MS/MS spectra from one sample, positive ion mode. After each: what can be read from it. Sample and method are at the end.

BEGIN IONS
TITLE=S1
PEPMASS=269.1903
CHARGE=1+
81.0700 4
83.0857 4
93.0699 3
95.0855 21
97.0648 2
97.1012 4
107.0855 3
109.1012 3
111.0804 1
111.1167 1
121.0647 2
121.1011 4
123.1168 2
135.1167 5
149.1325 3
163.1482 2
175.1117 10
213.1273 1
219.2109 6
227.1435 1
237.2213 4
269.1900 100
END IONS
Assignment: Ion formula C19H25O+; adduct and structure open. (p = 1.00). RT = 652 s

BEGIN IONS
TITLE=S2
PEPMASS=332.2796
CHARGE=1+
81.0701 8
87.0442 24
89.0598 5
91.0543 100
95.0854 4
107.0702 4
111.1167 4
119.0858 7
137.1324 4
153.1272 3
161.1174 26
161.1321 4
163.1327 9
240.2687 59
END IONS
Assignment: Tentative composition C18H38NO4+. (p = 0.85). RT = 656 s

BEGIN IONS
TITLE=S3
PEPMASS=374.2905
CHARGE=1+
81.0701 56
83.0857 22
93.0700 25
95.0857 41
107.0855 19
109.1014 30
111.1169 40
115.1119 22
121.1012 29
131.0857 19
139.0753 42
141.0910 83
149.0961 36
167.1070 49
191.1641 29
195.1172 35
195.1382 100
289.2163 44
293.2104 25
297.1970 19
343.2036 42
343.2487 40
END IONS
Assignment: Ion formula C20H40NO5+; adduct and structure open. (p = 0.99). RT = 660 s

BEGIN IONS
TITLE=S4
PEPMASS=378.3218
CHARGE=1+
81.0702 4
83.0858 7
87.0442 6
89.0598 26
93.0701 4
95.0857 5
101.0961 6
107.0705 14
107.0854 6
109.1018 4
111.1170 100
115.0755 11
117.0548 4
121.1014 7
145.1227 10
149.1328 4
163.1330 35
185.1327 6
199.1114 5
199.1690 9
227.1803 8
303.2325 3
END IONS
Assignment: Likely formula C20H40O5 ([M+NH4]+, ion C20H44NO5+). (p = 0.91). RT = 662 s

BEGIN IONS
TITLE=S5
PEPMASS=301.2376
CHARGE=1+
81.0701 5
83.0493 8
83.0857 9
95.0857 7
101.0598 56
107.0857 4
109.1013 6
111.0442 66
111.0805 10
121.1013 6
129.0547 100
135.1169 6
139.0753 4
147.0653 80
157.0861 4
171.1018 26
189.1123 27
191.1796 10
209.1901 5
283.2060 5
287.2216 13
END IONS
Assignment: Likely formula C17H32O4 ([M+H]+, ion C17H33O4+). (p = 0.94). RT = 662 s.
Candidates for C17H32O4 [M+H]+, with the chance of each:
6-O-octan-2-yl 1-O-propyl hexanedioate, CCCCCCC(C)OC(=O)CCCCC(=O)OCCC (0.09)
6-O-(2-ethylhexyl) 1-O-propyl hexanedioate, CCCCC(CC)COC(=O)CCCCC(=O)OCCC (0.08)
6-O-octyl 1-O-propyl hexanedioate, CCCCCCCCOC(=O)CCCCC(=O)OCCC (0.05)
something else (0.78)

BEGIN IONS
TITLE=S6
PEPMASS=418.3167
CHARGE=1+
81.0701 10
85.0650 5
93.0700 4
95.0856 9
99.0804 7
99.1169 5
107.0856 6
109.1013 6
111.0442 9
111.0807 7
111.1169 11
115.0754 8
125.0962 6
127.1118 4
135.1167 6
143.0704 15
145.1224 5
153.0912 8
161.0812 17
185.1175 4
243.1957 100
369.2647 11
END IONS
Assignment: Ion formula C22H44NO6+; adduct and structure open. (p = 0.97). RT = 664 s

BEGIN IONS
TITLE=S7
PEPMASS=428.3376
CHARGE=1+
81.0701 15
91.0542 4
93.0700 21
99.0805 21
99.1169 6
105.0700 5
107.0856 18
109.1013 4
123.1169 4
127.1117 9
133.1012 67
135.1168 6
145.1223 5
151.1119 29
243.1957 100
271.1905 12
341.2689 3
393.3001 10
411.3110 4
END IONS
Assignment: Likely formula C24H42O5 ([M+NH4]+, ion C24H46NO5+). (p = 0.99). RT = 667 s

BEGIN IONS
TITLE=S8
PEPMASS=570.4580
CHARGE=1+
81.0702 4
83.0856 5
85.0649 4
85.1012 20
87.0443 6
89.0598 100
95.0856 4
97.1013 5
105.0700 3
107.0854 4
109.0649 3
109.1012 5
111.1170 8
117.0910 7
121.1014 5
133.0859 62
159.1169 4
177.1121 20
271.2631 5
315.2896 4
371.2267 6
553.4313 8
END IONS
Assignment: Assigned ions: 553.4313 C29H61O9+, 177.1121 C8H17O4+, 133.0859 C6H13O3+, 111.1170 C8H15+, 89.0598 C4H9O2+, 85.1012 C6H13+. Likely formula C29H60O9 ([M+NH4]+, ion C29H64NO9+). (p = 0.96). RT = 667 s.
Candidates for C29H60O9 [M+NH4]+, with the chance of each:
CCCCCCCCCCCCCOCCOCCOCCOCCOCCOCCOCCOCCO (0.30)
CC(C)CCCCCCCCCCOCCOCCOCCOCCOCCOCCOCCOCCO (0.07)
something else (0.63)

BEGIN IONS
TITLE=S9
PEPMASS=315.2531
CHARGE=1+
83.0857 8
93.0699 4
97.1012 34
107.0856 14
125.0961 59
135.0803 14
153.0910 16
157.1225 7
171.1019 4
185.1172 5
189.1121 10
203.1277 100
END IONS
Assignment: Fragments: 203.1277 C10H19O4+, 125.0961 C8H13O+, 97.1012 C7H13+. Likely formula C18H34O4 ([M+H]+, ion C18H35O4+). (p = 0.99). RT = 670 s

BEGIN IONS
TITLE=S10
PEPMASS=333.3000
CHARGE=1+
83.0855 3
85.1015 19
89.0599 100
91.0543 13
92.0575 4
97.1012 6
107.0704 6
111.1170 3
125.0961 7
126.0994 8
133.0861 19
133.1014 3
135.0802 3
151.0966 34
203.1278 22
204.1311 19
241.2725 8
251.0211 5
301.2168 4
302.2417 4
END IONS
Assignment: Likely formula C19H40O4 ([M+H]+, ion C19H41O4+). (p = 0.94). RT = 670 s.
Candidates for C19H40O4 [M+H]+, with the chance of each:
2-[2-(2-tridecoxyethoxy)ethoxy]ethanol, CCCCCCCCCCCCCOCCOCCOCCO (0.51)
something else (0.49)

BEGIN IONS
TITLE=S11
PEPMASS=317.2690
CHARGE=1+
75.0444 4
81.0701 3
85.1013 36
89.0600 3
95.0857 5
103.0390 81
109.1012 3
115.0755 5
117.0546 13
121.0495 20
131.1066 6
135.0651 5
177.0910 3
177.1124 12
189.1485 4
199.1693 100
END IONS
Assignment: Fragments: 199.1693 C12H23O2+, 131.1066 C7H15O2+, 121.0495 C4H9O4+, 117.0546 C5H9O3+, 103.0390 C4H7O3+, 85.1013 C6H13+. Likely formula C18H36O4 ([M+H]+, ion C18H37O4+). (p = 0.96). RT = 672 s

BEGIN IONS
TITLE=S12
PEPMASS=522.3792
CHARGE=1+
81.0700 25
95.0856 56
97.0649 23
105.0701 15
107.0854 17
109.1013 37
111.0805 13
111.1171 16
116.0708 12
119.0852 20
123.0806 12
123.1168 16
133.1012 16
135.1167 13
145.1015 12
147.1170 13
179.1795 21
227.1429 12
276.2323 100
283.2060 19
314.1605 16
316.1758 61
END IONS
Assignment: Assigned ions: 316.1758 C15H26NO6+, 276.2323 C18H30NO+, 95.0856 C7H11+. Ion formula C30H52NO6+; adduct and structure open. (p = 0.97). RT = 673 s

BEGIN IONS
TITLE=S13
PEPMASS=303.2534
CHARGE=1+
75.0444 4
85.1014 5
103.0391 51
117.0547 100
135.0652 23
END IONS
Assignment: Fragments: 117.0547 C5H9O3+, 103.0391 C4H7O3+. Likely formula C17H34O4 ([M+H]+, ion C17H35O4+). (p = 0.98). RT = 674 s

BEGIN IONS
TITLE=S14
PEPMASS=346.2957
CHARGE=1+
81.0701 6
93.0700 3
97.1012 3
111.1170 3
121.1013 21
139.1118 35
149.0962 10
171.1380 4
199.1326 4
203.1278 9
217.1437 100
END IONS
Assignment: Likely formula C19H36O4 ([M+NH4]+, ion C19H40NO4+). Class: Fatty Acyls. (p = 0.99). RT = 679 s

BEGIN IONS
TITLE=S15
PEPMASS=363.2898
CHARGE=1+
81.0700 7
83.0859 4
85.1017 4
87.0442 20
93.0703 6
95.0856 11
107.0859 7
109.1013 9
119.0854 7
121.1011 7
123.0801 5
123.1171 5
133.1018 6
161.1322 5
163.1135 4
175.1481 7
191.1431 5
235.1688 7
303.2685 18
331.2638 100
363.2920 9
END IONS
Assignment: Fragment formulas: 331.2638 C22H35O2+, 303.2685 C21H35O+, 109.1013 C8H13+, 95.0856 C7H11+, 87.0442 C4H7O2+, 81.0700 C6H9+. Ion formula C23H39O3+; adduct and structure open. (p = 1.00). RT = 683 s

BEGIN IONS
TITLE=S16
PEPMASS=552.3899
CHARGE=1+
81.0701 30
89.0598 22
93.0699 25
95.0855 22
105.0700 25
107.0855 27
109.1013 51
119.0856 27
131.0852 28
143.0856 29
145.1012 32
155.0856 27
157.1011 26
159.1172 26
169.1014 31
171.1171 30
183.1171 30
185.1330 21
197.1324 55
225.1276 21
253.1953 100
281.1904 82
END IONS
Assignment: Fragments: 281.1904 C20H25O+, 253.1953 C19H25+. Likely formula C31H50O7 ([M+NH4]+, ion C31H54NO7+). (p = 0.99). RT = 684 s

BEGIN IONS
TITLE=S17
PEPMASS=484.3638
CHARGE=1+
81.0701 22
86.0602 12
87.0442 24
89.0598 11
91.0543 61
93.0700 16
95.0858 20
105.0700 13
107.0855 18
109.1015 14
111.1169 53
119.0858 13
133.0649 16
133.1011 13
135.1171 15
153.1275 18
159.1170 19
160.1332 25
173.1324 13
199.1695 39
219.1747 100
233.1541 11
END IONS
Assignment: Tentative composition C27H50NO6+. (p = 0.84). RT = 686 s

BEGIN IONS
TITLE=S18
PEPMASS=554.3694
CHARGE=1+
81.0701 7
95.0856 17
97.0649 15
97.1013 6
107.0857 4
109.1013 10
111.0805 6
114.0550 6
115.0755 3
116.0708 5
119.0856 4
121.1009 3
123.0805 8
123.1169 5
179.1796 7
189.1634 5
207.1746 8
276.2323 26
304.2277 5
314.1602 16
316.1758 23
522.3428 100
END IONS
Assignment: Likely formula C30H51NO8 ([M+H]+, ion C30H52NO8+). Class: Peptidomimetics. (p = 0.90). RT = 687 s

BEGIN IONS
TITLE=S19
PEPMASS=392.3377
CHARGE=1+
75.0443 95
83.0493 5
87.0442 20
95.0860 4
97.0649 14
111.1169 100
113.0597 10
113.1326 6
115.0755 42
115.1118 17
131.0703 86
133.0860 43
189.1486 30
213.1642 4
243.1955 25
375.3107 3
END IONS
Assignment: Assigned ions: 111.1169 C8H15+, 75.0443 C3H7O2+. Tentative composition C21H46NO5+. (p = 0.75). RT = 687 s

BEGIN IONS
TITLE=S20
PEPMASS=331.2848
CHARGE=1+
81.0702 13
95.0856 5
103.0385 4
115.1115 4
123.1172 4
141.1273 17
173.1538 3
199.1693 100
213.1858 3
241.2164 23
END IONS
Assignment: Likely formula C19H38O4 ([M+H]+, ion C19H39O4+). (p = 0.99). RT = 688 s

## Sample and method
Source given for the study: environmental samples
Instrument: Q Exactive
Preparation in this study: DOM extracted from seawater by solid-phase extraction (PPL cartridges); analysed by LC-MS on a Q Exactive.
Extract: solid-phase extraction (PPL)
Method: Q Exactive LC-MS
Setting: coral reef
Material: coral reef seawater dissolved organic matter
Title: DOM - Curacao Coral Reef
